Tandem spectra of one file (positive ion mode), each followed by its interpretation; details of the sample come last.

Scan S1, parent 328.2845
104.0710 999
58.0659 851
57.0706 782 C4H9+
95.0860 643 C7H11+
71.0862 543 C5H11+
172.1336 517 C9H18NO2+
69.0704 492 C5H9+
141.1276 456 C9H17O+
123.0812 431 C8H11O+
81.0707 393 C6H9+
279.2307 325
121.1018 286 C9H13+
217.9149 232
111.1168 196 C8H15+
71.0497 158 C4H7O+
85.1014 152 C6H13+
183.1383 148 C11H19O2+
107.0858 141 C8H11+
67.0547 137 C5H7+
153.1271 136 C10H17O+
139.1116 132 C9H15O+
123.1170 131 C9H15+
What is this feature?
The ion is C19H38NO3+. Elutes at 590 s.

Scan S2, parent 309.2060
193.1223 999 C12H17O2+
115.0392 915 C5H7O3+
57.0706 738 C4H9+
137.0598 594 C8H9O2+
165.0547 468 C9H9O3+
221.1172 460 C13H17O3+ (C5H12O lost)
179.1067 340 C11H15O2+
175.1118 322 C12H15O+
133.1013 320 C10H13+
83.0861 264 C6H11+
249.1849 223 C16H25O2+ (C2H4O2 lost)
281.2111 210 C17H29O3+ (CO lost)
85.0289 188 C4H5O2+
197.0809 173 C10H13O4+
147.1168 167 C11H15+
151.1118 152 C10H15O+
123.0443 150 C7H7O2+
253.1434 135 C14H21O4+ (C4H8 lost)
119.0857 135 C9H11+
277.1798 119 C17H25O3+ (CH4O lost)
87.0446 108 C4H7O2+
153.0546 106 C8H9O3+
What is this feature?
The ion is C18H29O4+. Elutes at 596 s.

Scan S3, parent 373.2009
101.0601 999 C5H9O2+
129.0548 507 C6H9O3+
341.1745 217
59.0498 196 C3H7O+
133.0648 102 C9H9O+
81.0705 92 C6H9+
109.0648 88 C7H9O+
161.0593 72 C10H9O2+
107.0495 65 C7H7O+
203.0708 59 C12H11O3+
105.0704 56 C8H9+
213.0910 54 C14H13O2+
79.0546 52 C6H7+
69.0705 50 C5H9+
245.1170 48 C15H17O3+
71.0495 46 C4H7O+
147.0442 46 C9H7O2+
145.0648 43 C10H9O+
159.0807 43 C11H11O+
135.0805 42 C9H11O+
119.0854 42 C9H11+
55.0185 40 C3H3O+
Best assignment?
The ion is C22H29O5+. Elutes at 609 s.

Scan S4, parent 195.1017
163.0754 999 C10H11O2+ (CH4O lost)
177.0910 226 C11H13O2+ (H2O lost)
121.0650 150 C8H9O+ (C3H6O2 lost)
75.0447 115 C3H7O2+
195.1015 90 C11H15O3+ precursor
139.0754 82 C8H11O2+ (C3H4O lost)
93.0704 65 C7H9+
119.0858 64 C9H11+ (C2H4O3 lost)
152.0468 63
81.0704 61 C6H9+
127.0757 48 C7H11O2+ (C4H4O lost)
97.0652 46 C6H9O+ (C5H6O2 lost)
95.0861 44 C7H11+
69.0705 43 C5H9+
107.0857 42 C8H11+ (C3H4O3 lost)
135.1169 41
135.0805 40 C9H11O+ (C2H4O2 lost)
161.0959 40
Annotation?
The ion is C11H15O3+. Elutes at 606 s.

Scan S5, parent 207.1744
207.1744 999 C14H23O+ precursor
123.0806 368 C8H11O+ (C6H12 lost)
189.1638 268 C14H21+ (H2O lost)
133.1013 261 C10H13+ (C4H10O lost)
95.0860 255 C7H11+
115.9643 237
105.0703 199 C8H9+
81.0704 180 C6H9+
109.1015 169 C8H13+ (C6H10O lost)
147.1168 157 C11H15+ (C3H8O lost)
119.0858 151 C9H11+ (C5H12O lost)
69.0705 114 C5H9+
107.0859 109 C8H11+
83.0497 98 C5H7O+
133.9747 95
123.1173 92 C9H15+ (C5H8O lost)
151.1118 82 C10H15O+ (C4H8 lost)
149.1326 74 C11H17+ (C3H6O lost)
97.1019 73 C7H13+
93.0704 73 C7H9+
121.1017 66 C9H13+ (C5H10O lost)
161.1327 64 C12H17+ (C2H6O lost)
What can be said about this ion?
The ion is C14H23O+. Elutes at 600 s.

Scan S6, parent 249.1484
105.0338 999 C7H5O+
127.1119 346 C8H15O+
233.1540 118
109.1015 96 C8H13+
249.1507 74 C15H21O3+ precursor
57.0707 66 C4H9+
133.1010 63 C10H13+
189.1273 59 C13H17O+ (C2H4O2 lost)
71.0497 59 C4H7O+
107.0855 56 C8H11+
175.1118 56 C12H15O+ (C3H6O2 lost)
119.0861 56 C9H11+
55.0547 56 C4H7+
121.1012 55 C9H13+
105.0699 52 C8H9+
147.1167 51 C11H15+
95.0857 48 C7H11+
175.1482 48 C13H19+ (C2H2O3 lost)
189.1639 44
81.0703 43 C6H9+
What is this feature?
The ion is C15H21O3+. Elutes at 585 s.

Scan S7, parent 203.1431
203.1431 999 C14H19O+ precursor
69.0705 254 C5H9+
119.0858 253 C9H11+ (C5H8O lost)
157.1012 234 C12H13+ (C2H6O lost)
159.1168 215 C12H15+ (C2H4O lost)
185.1325 209 C14H17+ (H2O lost)
133.0649 181 C9H9O+ (C5H10 lost)
143.0856 168 C11H11+ (C3H8O lost)
105.0703 164 C8H9+ (C6H10O lost)
145.1013 142 C11H13+ (C3H6O lost)
95.0496 138 C6H7O+
133.1013 135 C10H13+ (C4H6O lost)
131.0856 109 C10H11+ (C4H8O lost)
107.0859 108 C8H11+ (C6H8O lost)
95.0860 105 C7H11+
170.1091 105 C13H14+•
147.1169 96 C11H15+ (C3H4O lost)
81.0705 94 C6H9+
161.0961 93 C11H13O+ (C3H6 lost)
97.0652 88 C6H9O+
175.1483 85 C13H19+ (CO lost)
93.0704 74 C7H9+
Best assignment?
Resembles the [M+H-2H2O]+ spectrum of Dihydrojasmonic Acid (CCCCCC1C(=O)CCC1CC(=O)O, m/z 177.1274); the precursor differs by +C2H2. That gives C14H19O+. Probably C2H2 more (two carbons and a double bond); the site is not known. The link is tentative. Elutes at 581 s.

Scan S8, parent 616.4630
89.0602 999 C4H9O2+
133.0860 396 C6H13O3+
71.0862 173 C5H11+
57.0706 165 C4H9+
85.1017 161 C6H13+
87.0447 83 C4H7O2+
177.1124 78 C8H17O4+
216.9289 71
73.0655 44 C4H9O+
What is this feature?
C30H66NO11+; most likely C30H62O11 as [M+NH4]+. No structure assigned. Class: Organooxygen compounds. Elutes at 591 s.
Structure candidates for C30H62O11 [M+NH4]+, most likely first: 46% CCCCCCCCCCOCCOCCOCCOCCOCCOCCOCCOCCOCCOCCO; 54% something else

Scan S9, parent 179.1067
137.0598 999 C8H9O2+ (C3H6 lost)
179.1065 793 C11H15O2+ precursor
133.1013 502 C10H13+ (CH2O2 lost)
71.0499 351 C4H7O+
161.0963 294 C11H13O+ (H2O lost)
105.0703 288 C8H9+ (C3H6O2 lost)
119.0858 241 C9H11+ (C2H4O2 lost)
95.0860 197 C7H11+ (C4H4O2 lost)
81.0705 194 C6H9+ (C5H6O2 lost)
109.1017 167 C8H13+ (C3H2O2 lost)
151.0756 129 C9H11O2+ (C2H4 lost)
91.0547 128 C7H7+ (C4H8O2 lost)
164.0838 121 C10H12O2+•
109.0649 120 C7H9O+ (C4H6O lost)
161.1327 101
67.0549 99 C5H7+
137.0962 94 C9H13O+ (C2H2O lost)
123.1169 88 C9H15+ (C2O2 lost)
121.1011 83 C9H13+ (C2H2O2 lost)
123.0803 70 C8H11O+ (C3H4O lost)
133.0649 67 C9H9O+ (C2H6O lost)
151.1117 64 C10H15O+ (CO lost)
Which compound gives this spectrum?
The ion is C11H15O2+. Elutes at 602 s.

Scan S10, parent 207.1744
207.1743 999 C14H23O+ precursor
137.0961 298 C9H13O+ (C5H10 lost)
107.0859 210 C8H11+
189.1638 142 C14H21+ (H2O lost)
85.0653 103 C5H9O+
57.0705 101 C4H9+
115.9643 96
133.1013 78 C10H13+ (C4H10O lost)
119.0858 63 C9H11+ (C5H12O lost)
151.1118 61 C10H15O+ (C4H8 lost)
147.1167 55 C11H15+ (C3H8O lost)
109.1015 47 C8H13+ (C6H10O lost)
95.0861 39 C7H11+
105.0702 34 C8H9+
133.9748 29
93.0706 26 C7H9+
81.0704 25 C6H9+
123.0806 23 C8H11O+ (C6H12 lost)
161.1327 21 C12H17+ (C2H6O lost)
121.1015 20 C9H13+ (C5H10O lost)
79.0547 20 C6H7+
123.1170 18 C9H15+ (C5H8O lost)
Annotation?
C14H23O+; most likely C14H22O as [M+H]+. No structure assigned. Elutes at 605 s.

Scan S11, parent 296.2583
95.0860 999 C7H11+
81.0705 881 C6H9+
279.2319 601 C18H31O2+ (NH3 lost)
67.0548 545 C5H7+
109.1014 508 C8H13+
71.0498 459 C4H7O+
83.0860 332 C6H11+
135.1169 319 C10H15+
69.0705 318 C5H9+
121.1014 302 C9H13+
123.1170 282 C9H15+
107.0858 270 C8H11+
93.0704 262 C7H9+
57.0706 260 C4H9+
97.1016 231 C7H13+
261.2219 217 C18H29O+ (H2O + NH3 lost)
149.1323 159 C11H17+
55.0549 153 C4H7+
79.0548 149 C6H7+
147.1170 145 C11H15+
137.1326 144 C10H17+
133.1014 140 C10H13+
Which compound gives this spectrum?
The ion is C18H34NO2+. Elutes at 583 s.

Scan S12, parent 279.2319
95.0860 999 C7H11+
81.0704 815 C6H9+
67.0549 667 C5H7+
109.1015 583 C8H13+
85.1016 265 C6H13+
279.2324 255 C18H31O2+ precursor
113.0964 255 C7H13O+
69.0705 245 C5H9+
93.0704 243 C7H9+
121.1015 215 C9H13+
107.0860 208 C8H11+
123.1172 206 C9H15+
57.0706 180 C4H9+
133.1013 178 C10H13+
79.0548 162 C6H7+
135.1170 159 C10H15+
83.0861 146 C6H11+
55.0550 121 C4H7+
119.0859 115 C9H11+
91.0548 91 C7H7+
55.0185 89 C3H3O+
145.1009 88 C11H13+
Identity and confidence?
The ion is C18H31O2+. Class: Fatty Acyls. Elutes at 590 s.

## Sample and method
Source given for the study: environmental samples
Mass spectrometer: Q Exactive HF
Preparation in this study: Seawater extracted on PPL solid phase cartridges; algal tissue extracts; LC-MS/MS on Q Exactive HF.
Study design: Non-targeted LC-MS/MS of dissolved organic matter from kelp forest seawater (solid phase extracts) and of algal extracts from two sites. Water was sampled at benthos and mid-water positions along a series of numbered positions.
Water position: Benthos
Setting: kelp forest site 1
Material: seawater dissolved organic matter
Extract: PPL solid phase extraction
Title: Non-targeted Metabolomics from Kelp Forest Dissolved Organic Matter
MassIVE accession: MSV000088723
